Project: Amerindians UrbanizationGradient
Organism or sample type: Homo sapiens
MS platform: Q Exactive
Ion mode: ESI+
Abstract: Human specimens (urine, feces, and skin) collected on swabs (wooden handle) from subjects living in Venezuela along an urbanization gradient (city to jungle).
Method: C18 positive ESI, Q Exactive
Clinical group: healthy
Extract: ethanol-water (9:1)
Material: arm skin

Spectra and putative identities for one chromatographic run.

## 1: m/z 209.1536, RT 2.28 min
209.1526|20.2 C13H21O2+ (precursor)
173.1326|16.6 C13H17+ (2 H2O lost)
153.0911|29.9 C9H13O2+ (C4H8 lost)
151.1119|34.5 C10H15O+ (C3H6O lost)
149.0962|15.2 C10H13O+ (C3H8O lost)
133.1012|38.0
125.0962|100.0
123.0805|39.3
121.1013|16.7
109.0649|15.9 C7H9O+
107.0856|21.9 C8H11+
99.0805|35.7 C6H11O+
99.0441|49.2 C5H7O2+
93.0700|30.6 C7H9+
84.9599|24.0
81.0701|15.5 C6H9+
71.0495|30.0 C4H7O+
69.0339|23.2 C4H5O+
-> The ion is C13H21O2+. Estimated probability 1.00.

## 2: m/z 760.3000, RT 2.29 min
401.1601|8.6 C22H25O7+
383.1497|6.3 C22H23O6+
330.1102|5.7
265.1071|32.8 C14H17O5+
247.0962|6.0 C14H15O4+
235.0967|22.8 C13H15O4+
219.1022|3.1 C13H15O3+
217.0863|28.1 C13H13O3+
206.0895|3.2
205.0862|100.0 C12H13O3+
203.0704|4.7 C12H11O3+
190.0627|9.7
187.0751|4.3
173.0598|41.9 C11H9O2+
167.0705|20.8 C9H11O3+
145.0650|5.4
85.0287|3.6
-> Putatively Eleutheroside E (C34H46O18, [M+NH4]+): COc1cc(C2OCC3C(c4cc(OC)c(OC5OC(CO)C(O)C(O)C5O)c(OC)c4)OCC23)cc(OC)c1OC1OC(CO)C(O)C(O)C1O A positional isomer or stereoisomer could give the same spectrum. Belongs to Lignans, neolignans and related compounds > Lignan glycosides.

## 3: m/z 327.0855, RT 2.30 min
327.0865|48.0 C18H15O6+ (precursor)
309.1679|3.9
309.0754|7.5 C18H13O5+ (H2O lost)
217.0497|9.6 C12H9O4+
205.0497|18.4 C11H9O4+
189.0546|14.4 C11H9O3+
177.0548|13.5 C10H9O3+
176.0427|4.2
175.0392|100.0 C10H7O3+
163.0393|8.6 C9H7O3+
147.0442|16.8 C9H7O2+
125.0960|5.2
123.0804|5.1
123.0441|15.9 C7H7O2+
109.0649|7.4 C7H9O+
107.0855|3.6
99.0441|6.3 C5H7O2+
95.0493|4.4 C6H7O+
-> The ion is C18H15O6+. Class: Flavonoids. Estimated probability 1.00.

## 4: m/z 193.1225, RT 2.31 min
193.1226|69.0 C12H17O2+ (precursor)
175.1119|38.2 C12H15O+ (H2O lost)
161.0600|42.8
151.1118|25.8 C10H15O+ (C2H2O lost)
147.1170|45.8 C11H15+ (CH2O2 lost)
147.0311|78.3
142.0221|25.1
138.0256|27.1
135.1170|32.5 C10H15+ (C2H2O2 lost)
135.0806|32.6
133.1013|100.0
133.0650|51.7 C9H9O+ (C3H8O lost)
119.0856|40.5 C9H11+ (C3H6O2 lost)
107.9600|65.5
107.0857|35.0 C8H11+ (C4H6O2 lost)
105.0700|64.9 C8H9+ (C4H8O2 lost)
99.0442|27.5 C5H7O2+ (C7H10 lost)
93.0701|31.1 C7H9+
-> The ion is C12H17O2+. Estimated probability 1.00.

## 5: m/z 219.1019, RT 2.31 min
219.1019|100.0 C13H15O3+ (precursor)
201.0912|35.1 C13H13O2+ (H2O lost)
191.1068|8.6 C12H15O2+ (CO lost)
190.0947|4.1
189.0912|89.7 C12H13O2+ (CH2O lost)
186.0677|7.9
175.0754|9.5 C11H11O2+ (C2H4O lost)
174.0678|34.0 C11H10O2+•
170.0728|3.8
169.0649|9.7 C12H9O+ (CH6O2 lost)
159.0807|27.0 C11H11O+ (C2H4O2 lost)
158.0730|4.7
157.0650|13.3 C11H9O+ (C2H6O2 lost)
141.0700|12.0 C11H9+ (C2H6O3 lost)
137.0962|4.8 C9H13O+ (C4H2O2 lost)
131.0856|21.8 C10H11+ (C3H4O3 lost)
129.0699|10.9 C10H9+ (C3H6O3 lost)
119.0857|4.0 C9H11+
-> The ion is C13H15O3+. Estimated probability 1.00.

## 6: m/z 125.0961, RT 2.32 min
125.0962|100.0
120.9808|6.4
107.0856|36.1 C8H11+ (H2O lost)
102.9703|12.8
97.1013|46.8 C7H13+ (CO lost)
91.0543|5.2 C7H7+ (CH6O lost)
90.0196|11.2
84.9599|49.8
83.0857|14.9 C6H11+ (C2H2O lost)
83.0493|16.4 C5H7O+ (C3H6 lost)
81.0701|45.5 C6H9+ (C2H4O lost)
81.0145|16.7
79.0545|36.6 C6H7+ (C2H6O lost)
69.0703|26.7 C5H9+ (C3H4O lost)
69.0339|9.7 C4H5O+ (C4H8 lost)
67.0546|14.4 C5H7+ (C3H6O lost)
55.0548|98.5 C4H7+ (C4H6O lost)
55.0184|15.3 C3H3O+ (C5H10 lost)
-> The ion is C8H13O+. May be an in-source fragment. Estimated probability 1.00.

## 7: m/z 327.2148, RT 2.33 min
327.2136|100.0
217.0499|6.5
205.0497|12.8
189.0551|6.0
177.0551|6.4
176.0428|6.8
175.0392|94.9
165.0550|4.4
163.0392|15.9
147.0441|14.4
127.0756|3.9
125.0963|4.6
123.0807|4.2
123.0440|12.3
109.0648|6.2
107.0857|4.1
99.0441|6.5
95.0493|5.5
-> No confident match or formula.

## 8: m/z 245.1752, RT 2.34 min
223.0925|28.8
211.1329|23.3 C12H19O3+ (CH6O lost)
209.1537|100.0 C13H21O2+ (2 H2O lost)
191.1431|37.5 C13H19O+ (3 H2O lost)
183.1016|20.4 C10H15O3+ (C3H10O lost)
173.1325|27.7 C13H17+ (H8O4 lost)
151.1120|67.7 C10H15O+ (C3H10O3 lost)
133.1012|40.7
127.1118|42.5 C8H15O+
127.0754|28.1 C7H11O2+
125.0962|26.0
123.0805|89.3
109.1013|50.7 C8H13+
99.0805|35.8 C6H11O+
99.0441|29.9 C5H7O2+
95.0856|19.3 C7H11+
85.0649|20.1 C5H9O+
71.0495|37.7 C4H7O+
-> Likely formula C13H24O4 ([M+H]+, ion C13H25O4+). Estimated probability 0.95.
